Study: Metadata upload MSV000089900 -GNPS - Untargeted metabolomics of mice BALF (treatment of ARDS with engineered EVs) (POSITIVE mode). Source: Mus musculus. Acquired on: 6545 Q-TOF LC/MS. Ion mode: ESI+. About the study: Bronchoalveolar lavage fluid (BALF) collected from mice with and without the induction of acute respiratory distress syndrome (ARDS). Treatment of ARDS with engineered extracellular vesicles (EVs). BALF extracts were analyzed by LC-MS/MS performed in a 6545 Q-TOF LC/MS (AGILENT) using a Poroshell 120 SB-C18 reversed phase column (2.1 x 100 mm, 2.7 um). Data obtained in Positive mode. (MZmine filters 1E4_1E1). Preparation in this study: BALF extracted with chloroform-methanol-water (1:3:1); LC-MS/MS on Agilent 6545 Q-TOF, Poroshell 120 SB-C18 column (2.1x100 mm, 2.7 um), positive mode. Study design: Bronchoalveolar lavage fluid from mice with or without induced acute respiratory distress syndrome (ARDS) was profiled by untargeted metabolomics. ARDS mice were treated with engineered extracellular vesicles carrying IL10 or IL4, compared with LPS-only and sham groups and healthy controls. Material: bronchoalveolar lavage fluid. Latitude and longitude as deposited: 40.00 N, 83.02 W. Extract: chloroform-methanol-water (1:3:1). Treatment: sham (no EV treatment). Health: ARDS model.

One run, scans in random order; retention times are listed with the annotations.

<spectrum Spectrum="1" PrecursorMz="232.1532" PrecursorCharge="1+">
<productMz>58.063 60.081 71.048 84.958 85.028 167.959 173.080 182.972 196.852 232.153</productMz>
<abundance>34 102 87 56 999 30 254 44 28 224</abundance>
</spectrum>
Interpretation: acylcarnitine; CAR 4:0; C11H21NO4; [M+H]+. RT = 245 s.
Fragment ions: 60.081 C3H10N+; 71.048 C4H7O+; 85.028 C4H5O2+; 173.080 C8H13O4+ (C3H9N lost); 232.153 C11H22NO4+ (precursor)

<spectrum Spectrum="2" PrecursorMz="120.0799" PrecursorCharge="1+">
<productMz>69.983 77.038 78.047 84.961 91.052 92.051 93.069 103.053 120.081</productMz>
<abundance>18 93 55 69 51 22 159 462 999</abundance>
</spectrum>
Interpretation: The ion is C8H10N+. May be an in-source fragment. (p = 1.00). RT = 249 s.
Fragment ions: 77.038 C6H5+ (C2H5N lost); 78.047 C6H6+•; 93.069 C7H9+ (HCN lost); 103.053 C8H7+ (NH3 lost); 120.081 C8H10N+ (precursor)

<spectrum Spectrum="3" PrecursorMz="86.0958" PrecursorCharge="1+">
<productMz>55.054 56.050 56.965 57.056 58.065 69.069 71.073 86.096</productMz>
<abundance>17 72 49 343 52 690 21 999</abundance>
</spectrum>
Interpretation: The ion is C5H12N+. (p = 1.00). RT = 166 s.
Fragment ions: 58.065 C3H8N+ (C2H4 lost); 69.069 C5H9+ (NH3 lost); 86.096 C5H12N+ (precursor)

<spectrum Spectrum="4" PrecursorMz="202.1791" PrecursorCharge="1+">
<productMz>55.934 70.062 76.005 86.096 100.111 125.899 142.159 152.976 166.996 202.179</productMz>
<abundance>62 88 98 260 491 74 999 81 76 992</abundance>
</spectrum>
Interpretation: C11H24NO2+; most likely C11H23NO2 as [M+H]+. No structure assigned. (p = 0.94). RT = 373 s.
Fragment ions: 86.096 C5H12N+; 100.111 C6H14N+; 142.159 C9H20N+ (C2H4O2 lost); 202.179 C11H24NO2+ (precursor)

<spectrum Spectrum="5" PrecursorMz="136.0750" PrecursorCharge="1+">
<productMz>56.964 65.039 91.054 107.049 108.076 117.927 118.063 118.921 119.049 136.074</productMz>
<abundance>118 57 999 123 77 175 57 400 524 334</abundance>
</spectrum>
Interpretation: The ion is C8H10NO+. May be an in-source fragment. (p = 1.00). RT = 169 s.
Fragment ions: 65.039 C5H5+ (C3H5NO lost); 91.054 C7H7+ (CH3NO lost); 107.049 C7H7O+ (CH3N lost); 119.049 C8H7O+ (NH3 lost); 136.074 C8H10NO+ (precursor)

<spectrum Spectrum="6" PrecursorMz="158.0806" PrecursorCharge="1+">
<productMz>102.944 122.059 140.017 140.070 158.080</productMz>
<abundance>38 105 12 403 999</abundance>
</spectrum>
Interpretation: The ion is C7H12NO3+. (p = 1.00). RT = 229 s.
Ranked candidates for C7H13NO4 [M+H-H2O]+: 0.28 Calistegin B2, OC1C2CCC(O)(N2)C(O)C1O; 0.72 other
Fragment ions: 122.059 C7H8NO+ (2 H2O lost); 140.070 C7H10NO2+ (H2O lost); 158.080 C7H12NO3+ (precursor)

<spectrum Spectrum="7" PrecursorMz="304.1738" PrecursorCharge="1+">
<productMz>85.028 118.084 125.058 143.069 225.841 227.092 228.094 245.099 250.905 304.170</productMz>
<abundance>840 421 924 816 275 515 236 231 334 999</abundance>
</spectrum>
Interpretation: [M+H]+ of CAR 7:1;O2, C14H25NO6 (rule-based lipid annotation). RT = 305 s.
Fragment ions: 85.028 C4H5O2+; 143.069 C7H11O3+; 245.099 C11H17O6+ (C3H9N lost)

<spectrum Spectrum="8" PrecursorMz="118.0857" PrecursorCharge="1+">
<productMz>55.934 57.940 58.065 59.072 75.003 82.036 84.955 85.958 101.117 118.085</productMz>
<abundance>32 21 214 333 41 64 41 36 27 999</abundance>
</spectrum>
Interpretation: The ion is C5H12NO2+. Likely class: Carboxylic acids and derivatives. (p = 0.98). RT = 294 s.
Fragment ions: 58.065 C3H8N+ (C2H4O2 lost); 118.085 C5H12NO2+ (precursor)

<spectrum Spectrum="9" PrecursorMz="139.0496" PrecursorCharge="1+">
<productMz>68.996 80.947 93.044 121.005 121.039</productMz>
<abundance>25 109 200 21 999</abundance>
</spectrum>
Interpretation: C6H7N2O2+; most likely C6H6N2O2 as [M+H]+. No structure assigned. (p = 0.97). RT = 154 s.
Ranked candidates for C6H6N2O2 [M+H]+: 0.30 2-aminonicotinic acid, Nc1ncccc1C(=O)O; 0.11 Urocanic acid, O=C(O)C=Cc1cnc[nH]1; 0.59 other
Fragment ions: 93.044 C5H5N2+ (CH2O2 lost); 121.039 C6H5N2O+ (H2O lost)

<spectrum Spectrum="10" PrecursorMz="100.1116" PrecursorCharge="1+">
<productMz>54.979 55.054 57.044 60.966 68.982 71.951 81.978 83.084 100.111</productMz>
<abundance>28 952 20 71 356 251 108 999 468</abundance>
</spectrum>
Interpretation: The ion is C6H14N+. Likely class: Organonitrogen compounds. (p = 1.00). RT = 209 s.
Fragment ions: 55.054 C4H7+ (C2H7N lost); 83.084 C6H11+ (NH3 lost); 100.111 C6H14N+ (precursor)

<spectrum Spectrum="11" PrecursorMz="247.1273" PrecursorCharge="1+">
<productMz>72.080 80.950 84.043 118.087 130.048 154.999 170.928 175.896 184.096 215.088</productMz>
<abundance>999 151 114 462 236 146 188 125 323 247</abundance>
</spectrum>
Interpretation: C10H19N2O5+; most likely C10H18N2O5 as [M+H]+. No structure assigned. Likely class: Carboxylic acids and derivatives. (p = 0.95). RT = 246 s.
Ranked candidates for C10H18N2O5 [M+H]+: 0.30 gamma-glutamylvaline, CC(C)C(NC(=O)CCC(N)C(=O)O)C(=O)O; 0.30 2-amino-5-[[(1S)-1-carboxybutyl]amino]-5-oxopentanoic acid, CCCC(NC(=O)CCC(N)C(=O)O)C(=O)O; 0.40 other
Fragment ions: 72.080 C4H10N+; 84.043 C4H6NO+; 118.087 C5H12NO2+; 130.048 C5H8NO3+; 184.096 C9H14NO3+ (CH5NO2 lost)

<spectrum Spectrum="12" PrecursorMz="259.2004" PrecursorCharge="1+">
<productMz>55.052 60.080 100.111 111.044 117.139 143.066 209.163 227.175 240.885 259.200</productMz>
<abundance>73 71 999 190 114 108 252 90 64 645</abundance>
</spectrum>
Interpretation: C13H27N2O3+; most likely C13H26N2O3 as [M+H]+. No structure assigned. Likely class: Fatty Acyls. (p = 0.95). RT = 369 s.
Ranked candidates for C13H26N2O3 [M+H]+: 0.45 methyl 6-(6-aminohexylamino)-6-oxohexanoate, COC(=O)CCCCC(=O)NCCCCCCN; 0.18 7-(6-aminohexylamino)-7-oxoheptanoic acid, NCCCCCCNC(=O)CCCCCC(=O)O; 0.37 other
Fragment ions: 60.080 C3H10N+; 100.111 C6H14N+; 111.044 C6H7O2+; 209.163 C12H21N2O+ (CH6O2 lost); 227.175 C12H23N2O2+ (CH4O lost); 259.200 C13H27N2O3+ (precursor)
